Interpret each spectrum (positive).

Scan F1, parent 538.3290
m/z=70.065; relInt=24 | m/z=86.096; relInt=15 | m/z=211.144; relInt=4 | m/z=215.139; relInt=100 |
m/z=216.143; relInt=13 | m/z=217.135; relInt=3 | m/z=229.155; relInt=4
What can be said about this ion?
The ion is C26H44N5O7+. RT 1133 s.
Peak formulas, by exact mass: 229.155 C11H21N2O3+; 215.139 C10H19N2O3+; 211.144 C11H19N2O2+; 86.096 C5H12N+; 70.065 C4H8N+

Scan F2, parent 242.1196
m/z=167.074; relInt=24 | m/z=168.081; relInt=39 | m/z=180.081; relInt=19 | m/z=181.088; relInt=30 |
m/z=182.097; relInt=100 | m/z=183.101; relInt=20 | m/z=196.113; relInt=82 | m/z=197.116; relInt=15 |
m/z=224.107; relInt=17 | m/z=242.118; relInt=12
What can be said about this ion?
The ion is C15H16NO2+. RT 1025 s.
Peak formulas, by exact mass: 242.118 C15H16NO2+ (precursor); 224.107 C15H14NO+; 196.113 C14H14N+; 182.097 C13H12N+; 181.088 C13H11N+•; 180.081 C13H10N+; 168.081 C12H10N+; 167.074 C12H9N+•

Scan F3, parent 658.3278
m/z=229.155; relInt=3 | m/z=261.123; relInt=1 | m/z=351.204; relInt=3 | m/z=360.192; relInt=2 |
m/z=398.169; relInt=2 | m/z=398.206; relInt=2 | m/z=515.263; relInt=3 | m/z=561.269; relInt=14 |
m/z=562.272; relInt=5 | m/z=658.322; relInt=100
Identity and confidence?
Likely formula C34H45N5O7 ([M+Na]+, ion C34H45N5NaO7+). RT 1008 s.
Peak formulas, by exact mass: 658.322 C34H45N5NaO7+ (precursor); 561.269 C29H38N4NaO6+; 515.263 C28H36N4NaO4+; 398.206 C20H29N3NaO4+; 360.192 C19H26N3O4+; 261.123 C14H17N2O3+; 229.155 C11H21N2O3+

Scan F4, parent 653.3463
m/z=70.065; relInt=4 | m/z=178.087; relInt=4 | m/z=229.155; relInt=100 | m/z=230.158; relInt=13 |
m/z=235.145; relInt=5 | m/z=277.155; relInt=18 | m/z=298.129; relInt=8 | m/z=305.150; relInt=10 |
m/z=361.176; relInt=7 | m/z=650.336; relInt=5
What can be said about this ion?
Likely formula C31H48N4O11 ([M+H]+, ion C31H49N4O11+). Class: Carboxylic acids and derivatives. RT 996 s.
Possible structures for C31H48N4O11 [M+H]+ (probability): CCC(C)C(NC(=O)C1CCCN1C(=O)C(NC(=O)C(Cc1ccc(O)cc1)NCC(=O)C(O)C(O)C(O)CO)C(C)C)C(=O)O (in silico), p=0.05; CC(C)CC(NC(=O)C1CCCN1C(=O)C(NC(=O)C(Cc1ccc(O)cc1)NCC(=O)C(O)C(O)C(O)CO)C(C)C)C(=O)O (in silico), p=0.05; something else, p=0.90
Peak formulas, by exact mass: 361.176 C19H25N2O5+; 305.150 C16H21N2O4+; 298.129 C14H20NO6+; 277.155 C15H21N2O3+; 235.145 C13H19N2O2+; 229.155 C11H21N2O3+; 178.087 C10H12NO2+; 70.065 C4H8N+

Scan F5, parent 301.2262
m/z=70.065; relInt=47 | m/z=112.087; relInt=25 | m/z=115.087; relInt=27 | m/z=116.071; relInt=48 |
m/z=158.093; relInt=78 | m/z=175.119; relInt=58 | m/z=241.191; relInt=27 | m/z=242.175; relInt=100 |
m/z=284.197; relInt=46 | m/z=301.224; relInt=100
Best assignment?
Likely formula C14H28N4O3 ([M+H]+, ion C14H29N4O3+). RT 1081 s.
Peak formulas, by exact mass: 301.224 C14H29N4O3+ (precursor); 284.197 C14H26N3O3+; 242.175 C13H24NO3+; 241.191 C13H25N2O2+; 175.119 C6H15N4O2+; 158.093 C6H12N3O2+; 116.071 C5H10NO2+; 115.087 C5H11N2O+; 112.087 C5H10N3+; 70.065 C4H8N+

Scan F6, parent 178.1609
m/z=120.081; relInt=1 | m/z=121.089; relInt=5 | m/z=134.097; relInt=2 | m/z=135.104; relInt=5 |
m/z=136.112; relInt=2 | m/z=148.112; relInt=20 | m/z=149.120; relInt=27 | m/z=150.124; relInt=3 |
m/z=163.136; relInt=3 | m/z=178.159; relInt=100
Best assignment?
Likely formula C12H19N ([M+H]+, ion C12H20N+). RT 1046 s.
Peak formulas, by exact mass: 178.159 C12H20N+ (precursor); 163.136 C11H17N+•; 149.120 C10H15N+•; 148.112 C10H14N+; 136.112 C9H14N+; 135.104 C9H13N+•; 134.097 C9H12N+; 121.089 C8H11N+•

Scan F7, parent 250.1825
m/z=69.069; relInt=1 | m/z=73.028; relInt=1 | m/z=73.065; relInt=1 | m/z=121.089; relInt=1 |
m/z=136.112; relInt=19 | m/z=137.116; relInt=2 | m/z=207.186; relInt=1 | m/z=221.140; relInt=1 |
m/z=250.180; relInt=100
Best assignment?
The ion is C15H24NO2+. RT 1131 s.
Peak formulas, by exact mass: 250.180 C15H24NO2+ (precursor); 136.112 C9H14N+; 69.069 C5H9+

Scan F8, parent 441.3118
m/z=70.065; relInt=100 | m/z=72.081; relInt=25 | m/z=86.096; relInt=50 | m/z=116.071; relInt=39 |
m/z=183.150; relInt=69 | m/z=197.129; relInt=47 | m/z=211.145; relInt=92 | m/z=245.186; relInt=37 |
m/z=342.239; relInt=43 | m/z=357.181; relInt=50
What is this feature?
Likely formula C22H40N4O5 ([M+H]+, ion C22H41N4O5+). RT 991 s.
Possible structures for C22H40N4O5 [M+H]+ (probability): CC(C)CC(NC(=O)C(CC(C)C)NC(=O)C1CCCN1C(=O)C(N)C(C)C)C(=O)O (in silico), p=0.05; CCC(C)C(NC(=O)C(CC(C)C)NC(=O)C1CCCN1C(=O)C(N)C(C)C)C(=O)O (in silico), p=0.05; CCC(C)C(NC(=O)C(NC(=O)C1CCCN1C(=O)C(N)C(C)C)C(C)CC)C(=O)O (in silico), p=0.03; CCC(C)C(NC(=O)C1CCCN1C(=O)C(N)C(C)C)C(=O)NC(CC(C)C)C(=O)O (in silico), p=0.03; something else, p=0.84
Peak formulas, by exact mass: 342.239 C17H32N3O4+; 245.186 C12H25N2O3+; 211.145 C11H19N2O2+; 197.129 C10H17N2O2+; 183.150 C10H19N2O+; 116.071 C5H10NO2+; 86.096 C5H12N+; 72.081 C4H10N+; 70.065 C4H8N+

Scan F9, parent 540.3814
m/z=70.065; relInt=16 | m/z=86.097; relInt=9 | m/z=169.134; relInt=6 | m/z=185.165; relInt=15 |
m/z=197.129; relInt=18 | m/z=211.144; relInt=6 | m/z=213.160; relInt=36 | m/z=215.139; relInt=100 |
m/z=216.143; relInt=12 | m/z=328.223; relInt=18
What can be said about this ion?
Likely formula C27H49N5O6 ([M+H]+, ion C27H50N5O6+). Class: Polypeptides. RT 1053 s.
Peak formulas, by exact mass: 328.223 C16H30N3O4+; 215.139 C10H19N2O3+; 213.160 C11H21N2O2+; 211.144 C11H19N2O2+; 197.129 C10H17N2O2+; 185.165 C10H21N2O+; 169.134 C9H17N2O+; 86.097 C5H12N+; 70.065 C4H8N+

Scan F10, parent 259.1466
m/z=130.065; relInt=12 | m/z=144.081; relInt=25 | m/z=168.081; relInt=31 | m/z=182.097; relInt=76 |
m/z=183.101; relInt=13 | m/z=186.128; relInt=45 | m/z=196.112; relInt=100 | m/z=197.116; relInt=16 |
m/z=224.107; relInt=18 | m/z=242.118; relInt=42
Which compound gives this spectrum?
Likely formula C15H18N2O2 ([M+H]+, ion C15H19N2O2+). RT 1026 s.
Possible structures for C15H18N2O2 [M+H]+ (probability): CCCC1NC(C(=O)O)Cc2c1[nH]c1ccccc21, p=0.15; CCC1(C)NC(C(=O)O)Cc2c1[nH]c1ccccc21, p=0.09; CC(C)C1NC(C(=O)O)Cc2c1[nH]c1ccccc21, p=0.05; something else, p=0.71
Peak formulas, by exact mass: 242.118 C15H16NO2+; 224.107 C15H14NO+; 196.112 C14H14N+; 186.128 C13H16N+; 182.097 C13H12N+; 168.081 C12H10N+; 144.081 C10H10N+; 130.065 C9H8N+

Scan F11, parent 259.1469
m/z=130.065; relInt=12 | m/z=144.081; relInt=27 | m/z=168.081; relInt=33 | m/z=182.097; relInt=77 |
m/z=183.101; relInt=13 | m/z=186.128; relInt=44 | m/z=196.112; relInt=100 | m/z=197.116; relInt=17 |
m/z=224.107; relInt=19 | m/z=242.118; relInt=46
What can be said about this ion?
Likely formula C15H18N2O2 ([M+H]+, ion C15H19N2O2+). RT 1000 s.
Possible structures for C15H18N2O2 [M+H]+ (probability): CCCC1NC(C(=O)O)Cc2c1[nH]c1ccccc21, p=0.23; CCC1(C)NC(C(=O)O)Cc2c1[nH]c1ccccc21, p=0.09; CC(C)C1NC(C(=O)O)Cc2c1[nH]c1ccccc21, p=0.05; something else, p=0.63
Peak formulas, by exact mass: 242.118 C15H16NO2+; 224.107 C15H14NO+; 196.112 C14H14N+; 186.128 C13H16N+; 182.097 C13H12N+; 168.081 C12H10N+; 144.081 C10H10N+; 130.065 C9H8N+

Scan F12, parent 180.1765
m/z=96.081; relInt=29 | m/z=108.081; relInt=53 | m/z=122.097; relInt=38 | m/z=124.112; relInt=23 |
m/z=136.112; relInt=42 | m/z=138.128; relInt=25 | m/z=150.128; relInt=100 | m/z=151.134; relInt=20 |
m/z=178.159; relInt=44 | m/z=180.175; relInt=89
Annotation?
Likely formula C12H21N ([M+H]+, ion C12H22N+). RT 1089 s.
Peak formulas, by exact mass: 180.175 C12H22N+ (precursor); 150.128 C10H16N+; 138.128 C9H16N+; 136.112 C9H14N+; 124.112 C8H14N+; 122.097 C8H12N+; 108.081 C7H10N+; 96.081 C6H10N+

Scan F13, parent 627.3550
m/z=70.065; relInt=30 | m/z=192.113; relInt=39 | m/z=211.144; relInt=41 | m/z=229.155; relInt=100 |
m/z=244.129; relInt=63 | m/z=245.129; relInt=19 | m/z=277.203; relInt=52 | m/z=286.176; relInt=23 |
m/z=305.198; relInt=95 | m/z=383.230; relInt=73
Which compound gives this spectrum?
Likely formula C32H46N6O7 ([M+H]+, ion C32H47N6O7+). RT 1121 s.
Possible structures for C32H46N6O7 [M+H]+ (probability): Isoleucine, L-prolyl-phenylalanyl-prolylglycyl-prolyl-, CCC(C)C(NC(=O)C1CCCN1C(=O)CNC(=O)C1CCCN1C(=O)C(Cc1ccccc1)NC(=O)C1CCCN1)C(=O)O, p=0.41; something else, p=0.59
Peak formulas, by exact mass: 383.230 C18H31N4O5+; 305.198 C16H25N4O2+; 286.176 C13H24N3O4+; 277.203 C15H25N4O+; 245.129 C14H17N2O2+; 244.129 C10H18N3O4+; 229.155 C11H21N2O3+; 211.144 C11H19N2O2+; 192.113 C10H14N3O+; 70.065 C4H8N+

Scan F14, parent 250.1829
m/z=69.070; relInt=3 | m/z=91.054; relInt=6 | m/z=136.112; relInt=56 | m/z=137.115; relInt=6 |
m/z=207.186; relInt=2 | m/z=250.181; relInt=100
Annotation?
The ion is C15H24NO2+. RT 1093 s.
Peak formulas, by exact mass: 250.181 C15H24NO2+ (precursor); 136.112 C9H14N+; 91.054 C7H7+; 69.070 C5H9+

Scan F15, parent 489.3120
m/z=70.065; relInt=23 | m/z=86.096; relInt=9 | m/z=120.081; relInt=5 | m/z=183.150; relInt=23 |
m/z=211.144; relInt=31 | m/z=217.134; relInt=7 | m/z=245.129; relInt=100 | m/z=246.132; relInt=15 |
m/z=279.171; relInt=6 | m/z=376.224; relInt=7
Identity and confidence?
Likely formula C26H40N4O5 ([M+H]+, ion C26H41N4O5+). Class: Polypeptides. RT 1086 s.
Possible structures for C26H40N4O5 [M+H]+ (probability): CC(C)CC(N)C(=O)N1CCCC1C(=O)NC(Cc1ccccc1)C(=O)NC(CC(C)C)C(=O)O (in silico), p=0.05; CCC(C)C(NC(=O)C(Cc1ccccc1)NC(=O)C1CCCN1C(=O)C(N)CC(C)C)C(=O)O (in silico), p=0.05; CCC(C)C(N)C(=O)N1CCCC1C(=O)NC(Cc1ccccc1)C(=O)NC(CC(C)C)C(=O)O (in silico), p=0.04; something else, p=0.86
Peak formulas, by exact mass: 376.224 C20H30N3O4+; 279.171 C15H23N2O3+; 245.129 C14H17N2O2+; 217.134 C13H17N2O+; 211.144 C11H19N2O2+; 183.150 C10H19N2O+; 120.081 C8H10N+; 86.096 C5H12N+; 70.065 C4H8N+

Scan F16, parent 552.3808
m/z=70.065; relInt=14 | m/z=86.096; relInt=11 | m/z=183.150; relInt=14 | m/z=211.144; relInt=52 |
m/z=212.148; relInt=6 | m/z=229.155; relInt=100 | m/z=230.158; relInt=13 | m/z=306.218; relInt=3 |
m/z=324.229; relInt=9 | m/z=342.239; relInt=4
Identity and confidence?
Likely formula C28H49N5O6 ([M+H]+, ion C28H50N5O6+). RT 1111 s.
Possible structures for C28H49N5O6 [M+H]+ (probability): CC(C)CC(N)C(=O)N1CCCC1C(=O)NC(CC(C)C)C(=O)N1CCCC1C(=O)NC(CC(C)C)C(=O)O, p=0.33; CCC(C)C(N)C(=O)N1CCCC1C(=O)NC(C(=O)N1CCCC1C(=O)NC(C(=O)O)C(C)CC)C(C)CC (in silico), p=0.10; something else, p=0.57
Peak formulas, by exact mass: 342.239 C17H32N3O4+; 324.229 C17H30N3O3+; 229.155 C11H21N2O3+; 211.144 C11H19N2O2+; 183.150 C10H19N2O+; 86.096 C5H12N+; 70.065 C4H8N+

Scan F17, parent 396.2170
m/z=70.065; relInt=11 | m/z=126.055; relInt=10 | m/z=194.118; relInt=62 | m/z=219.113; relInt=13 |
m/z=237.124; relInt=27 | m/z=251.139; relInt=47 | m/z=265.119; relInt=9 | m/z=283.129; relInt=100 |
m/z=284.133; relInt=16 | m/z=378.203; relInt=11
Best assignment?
Likely formula C19H29N3O6 ([M+H]+, ion C19H30N3O6+). RT 1036 s.
Peak formulas, by exact mass: 378.203 C19H28N3O5+; 283.129 C13H19N2O5+; 265.119 C13H17N2O4+; 251.139 C13H19N2O3+; 237.124 C12H17N2O3+; 219.113 C12H15N2O2+; 194.118 C11H16NO2+; 126.055 C6H8NO2+; 70.065 C4H8N+

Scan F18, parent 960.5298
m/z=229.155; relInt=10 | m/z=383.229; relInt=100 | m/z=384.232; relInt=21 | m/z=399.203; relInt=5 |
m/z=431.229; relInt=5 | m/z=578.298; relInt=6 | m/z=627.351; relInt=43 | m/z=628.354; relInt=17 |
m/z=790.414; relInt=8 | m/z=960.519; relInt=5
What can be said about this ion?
Not annotated. RT 1099 s.

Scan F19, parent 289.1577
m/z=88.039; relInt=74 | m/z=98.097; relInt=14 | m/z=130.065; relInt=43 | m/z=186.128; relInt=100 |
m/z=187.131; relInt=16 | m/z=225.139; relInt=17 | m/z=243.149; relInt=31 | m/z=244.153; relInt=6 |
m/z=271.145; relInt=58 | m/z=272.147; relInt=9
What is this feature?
Likely formula C16H20N2O3 ([M+H]+, ion C16H21N2O3+). RT 1059 s.
Possible structures for C16H20N2O3 [M+H]+ (probability): CC(C)CC(NCC(=O)c1c[nH]c2ccccc12)C(=O)O (in silico), p=0.17; something else, p=0.83
Peak formulas, by exact mass: 271.145 C16H19N2O2+; 243.149 C15H19N2O+; 225.139 C15H17N2+; 186.128 C13H16N+; 130.065 C9H8N+; 98.097 C6H12N+; 88.039 C3H6NO2+

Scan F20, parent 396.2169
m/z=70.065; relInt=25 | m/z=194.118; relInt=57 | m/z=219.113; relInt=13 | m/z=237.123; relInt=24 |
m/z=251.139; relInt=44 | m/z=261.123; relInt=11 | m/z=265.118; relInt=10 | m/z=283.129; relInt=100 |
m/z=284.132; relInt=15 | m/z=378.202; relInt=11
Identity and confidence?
Likely formula C19H29N3O6 ([M+H]+, ion C19H30N3O6+). RT 1068 s.
Peak formulas, by exact mass: 378.202 C19H28N3O5+; 283.129 C13H19N2O5+; 265.118 C13H17N2O4+; 261.123 C14H17N2O3+; 251.139 C13H19N2O3+; 237.123 C12H17N2O3+; 219.113 C12H15N2O2+; 194.118 C11H16NO2+; 70.065 C4H8N+

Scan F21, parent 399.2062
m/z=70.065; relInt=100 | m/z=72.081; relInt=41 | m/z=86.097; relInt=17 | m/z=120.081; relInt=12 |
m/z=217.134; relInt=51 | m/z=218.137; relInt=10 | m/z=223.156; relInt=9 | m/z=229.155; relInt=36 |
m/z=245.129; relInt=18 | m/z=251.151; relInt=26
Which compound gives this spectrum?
Likely formula C21H26N4O4 ([M+H]+, ion C21H27N4O4+). RT 985 s.
Peak formulas, by exact mass: 251.151 C12H19N4O2+; 245.129 C14H17N2O2+; 229.155 C11H21N2O3+; 223.156 C11H19N4O+; 217.134 C13H17N2O+; 120.081 C8H10N+; 86.097 C5H12N+; 72.081 C4H10N+; 70.065 C4H8N+

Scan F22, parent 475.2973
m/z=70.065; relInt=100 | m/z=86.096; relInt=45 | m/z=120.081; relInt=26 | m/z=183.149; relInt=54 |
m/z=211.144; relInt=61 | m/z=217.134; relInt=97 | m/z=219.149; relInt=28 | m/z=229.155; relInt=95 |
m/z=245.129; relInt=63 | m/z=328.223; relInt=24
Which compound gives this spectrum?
Likely formula C25H38N4O5 ([M+H]+, ion C25H39N4O5+). RT 1030 s.
Possible structures for C25H38N4O5 [M+H]+ (probability): CCC(C)C(NC(=O)C1CCCN1C(=O)C(N)Cc1ccccc1)C(=O)NC(C(=O)O)C(C)C, p=0.08; CC(C)CC(NC(=O)C1CCCN1C(=O)C(N)Cc1ccccc1)C(=O)NC(C(=O)O)C(C)C (in silico), p=0.07; something else, p=0.85
Peak formulas, by exact mass: 328.223 C16H30N3O4+; 245.129 C14H17N2O2+; 229.155 C11H21N2O3+; 219.149 C13H19N2O+; 217.134 C13H17N2O+; 211.144 C11H19N2O2+; 183.149 C10H19N2O+; 120.081 C8H10N+; 86.096 C5H12N+; 70.065 C4H8N+

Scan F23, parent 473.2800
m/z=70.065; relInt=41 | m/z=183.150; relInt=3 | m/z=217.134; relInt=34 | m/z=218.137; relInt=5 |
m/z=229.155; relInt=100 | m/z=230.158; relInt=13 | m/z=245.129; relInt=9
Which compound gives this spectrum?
The ion is C25H37N4O5+. RT 1006 s.
Peak formulas, by exact mass: 245.129 C14H17N2O2+; 229.155 C11H21N2O3+; 217.134 C13H17N2O+; 70.065 C4H8N+

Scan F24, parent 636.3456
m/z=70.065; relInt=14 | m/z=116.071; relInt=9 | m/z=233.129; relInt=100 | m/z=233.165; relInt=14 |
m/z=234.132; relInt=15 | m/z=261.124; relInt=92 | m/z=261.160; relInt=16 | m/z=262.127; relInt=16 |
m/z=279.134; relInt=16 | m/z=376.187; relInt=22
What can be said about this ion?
Likely formula C34H45N5O7 ([M+H]+, ion C34H46N5O7+). RT 1003 s.
Possible structures for C34H45N5O7 [M+H]+ (probability): CCC(C)C(NC(=O)C(N)Cc1ccccc1)C(=O)N1CCCC1C(=O)NC(Cc1ccc(O)cc1)C(=O)N1CCCC1C(=O)O (in silico), p=0.07; CC(C)CC(NC(=O)C(N)Cc1ccccc1)C(=O)N1CCCC1C(=O)NC(Cc1ccc(O)cc1)C(=O)N1CCCC1C(=O)O (in silico), p=0.05; something else, p=0.88
Peak formulas, by exact mass: 376.187 C19H26N3O5+; 279.134 C14H19N2O4+; 261.160 C15H21N2O2+; 261.124 C14H17N2O3+; 233.165 C14H21N2O+; 233.129 C13H17N2O2+; 116.071 C5H10NO2+; 70.065 C4H8N+

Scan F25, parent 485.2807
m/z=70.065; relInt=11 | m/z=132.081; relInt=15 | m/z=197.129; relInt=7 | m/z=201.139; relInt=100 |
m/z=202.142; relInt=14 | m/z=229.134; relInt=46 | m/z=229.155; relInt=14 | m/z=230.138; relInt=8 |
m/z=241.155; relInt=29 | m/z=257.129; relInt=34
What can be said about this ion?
The ion is C26H37N4O5+. RT 1101 s.
Peak formulas, by exact mass: 257.129 C15H17N2O2+; 241.155 C12H21N2O3+; 229.155 C11H21N2O3+; 229.134 C14H17N2O+; 201.139 C13H17N2+; 197.129 C10H17N2O2+; 132.081 C9H10N+; 70.065 C4H8N+

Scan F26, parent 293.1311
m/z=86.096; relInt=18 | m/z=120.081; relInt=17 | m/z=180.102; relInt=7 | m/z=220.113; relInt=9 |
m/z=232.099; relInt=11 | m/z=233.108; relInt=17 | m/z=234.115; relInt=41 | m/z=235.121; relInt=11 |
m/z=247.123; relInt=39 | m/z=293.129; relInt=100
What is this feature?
Likely formula C18H16N2O2 ([M+H]+, ion C18H17N2O2+). RT 1130 s.
Peak formulas, by exact mass: 293.129 C18H17N2O2+ (precursor); 247.123 C17H15N2+; 234.115 C16H14N2+•; 233.108 C16H13N2+; 232.099 C16H12N2+•; 220.113 C16H14N+; 120.081 C8H10N+

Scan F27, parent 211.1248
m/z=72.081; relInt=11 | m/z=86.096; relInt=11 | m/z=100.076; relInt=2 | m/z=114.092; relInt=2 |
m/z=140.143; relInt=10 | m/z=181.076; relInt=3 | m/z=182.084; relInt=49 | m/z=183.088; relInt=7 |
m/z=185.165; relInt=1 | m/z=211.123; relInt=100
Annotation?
Likely formula C14H14N2 ([M+H]+, ion C14H15N2+). RT 1080 s.
Possible structures for C14H14N2 [M+H]+ (probability): 1-propyl-9H-pyrido[3,4-b]indole, CCCc1nccc2c1[nH]c1ccccc12, p=0.33; 3-Amino-9-ethylcarbazole, CCn1c2ccccc2c2cc(N)ccc21, p=0.13; something else, p=0.54
Peak formulas, by exact mass: 211.123 C14H15N2+ (precursor); 182.084 C12H10N2+•; 181.076 C12H9N2+; 72.081 C4H10N+

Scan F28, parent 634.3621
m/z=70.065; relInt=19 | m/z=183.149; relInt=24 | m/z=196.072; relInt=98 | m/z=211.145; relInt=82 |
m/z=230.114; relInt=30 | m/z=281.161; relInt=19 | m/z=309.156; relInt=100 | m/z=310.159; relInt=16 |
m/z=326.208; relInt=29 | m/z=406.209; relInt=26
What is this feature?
Likely formula C30H47N7O8 ([M+H]+, ion C30H48N7O8+). RT 991 s.
Peak formulas, by exact mass: 406.209 C19H28N5O5+; 309.156 C14H21N4O4+; 230.114 C9H16N3O4+; 211.145 C11H19N2O2+; 196.072 C8H10N3O3+; 183.149 C10H19N2O+; 70.065 C4H8N+

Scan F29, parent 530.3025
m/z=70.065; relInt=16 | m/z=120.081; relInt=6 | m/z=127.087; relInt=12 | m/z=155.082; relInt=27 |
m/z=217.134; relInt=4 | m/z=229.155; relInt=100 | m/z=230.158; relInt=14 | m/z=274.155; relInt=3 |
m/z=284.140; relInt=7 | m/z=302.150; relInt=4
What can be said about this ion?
Likely formula C27H39N5O6 ([M+H]+, ion C27H40N5O6+). RT 1012 s.
Possible structures for C27H39N5O6 [M+H]+ (probability): CCC(C)C(NC(=O)C1CCCN1C(=O)C(Cc1ccccc1)NC(=O)C1CCCN1C(=O)CN)C(=O)O, p=0.49; CC(C)CC(NC(=O)C1CCCN1C(=O)C(Cc1ccccc1)NC(=O)C1CCCN1C(=O)CN)C(=O)O, p=0.21; something else, p=0.30
Peak formulas, by exact mass: 302.150 C16H20N3O3+; 284.140 C16H18N3O2+; 229.155 C11H21N2O3+; 217.134 C13H17N2O+; 155.082 C7H11N2O2+; 127.087 C6H11N2O+; 120.081 C8H10N+; 70.065 C4H8N+

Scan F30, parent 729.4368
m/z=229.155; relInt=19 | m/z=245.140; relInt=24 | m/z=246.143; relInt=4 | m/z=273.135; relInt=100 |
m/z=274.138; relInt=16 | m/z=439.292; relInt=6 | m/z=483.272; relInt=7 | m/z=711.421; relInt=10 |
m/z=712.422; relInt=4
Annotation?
No annotation. RT 1104 s.

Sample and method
Acquired on: maXis
Preparation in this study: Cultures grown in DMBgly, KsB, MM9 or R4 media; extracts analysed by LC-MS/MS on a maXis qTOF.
Sample metadata: medium: MM9; run type: medium control
Title: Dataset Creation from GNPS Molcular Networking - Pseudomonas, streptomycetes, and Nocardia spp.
Keywords: paired omics, Pseudomonas, Nocardia, Streptomycetes
Accession: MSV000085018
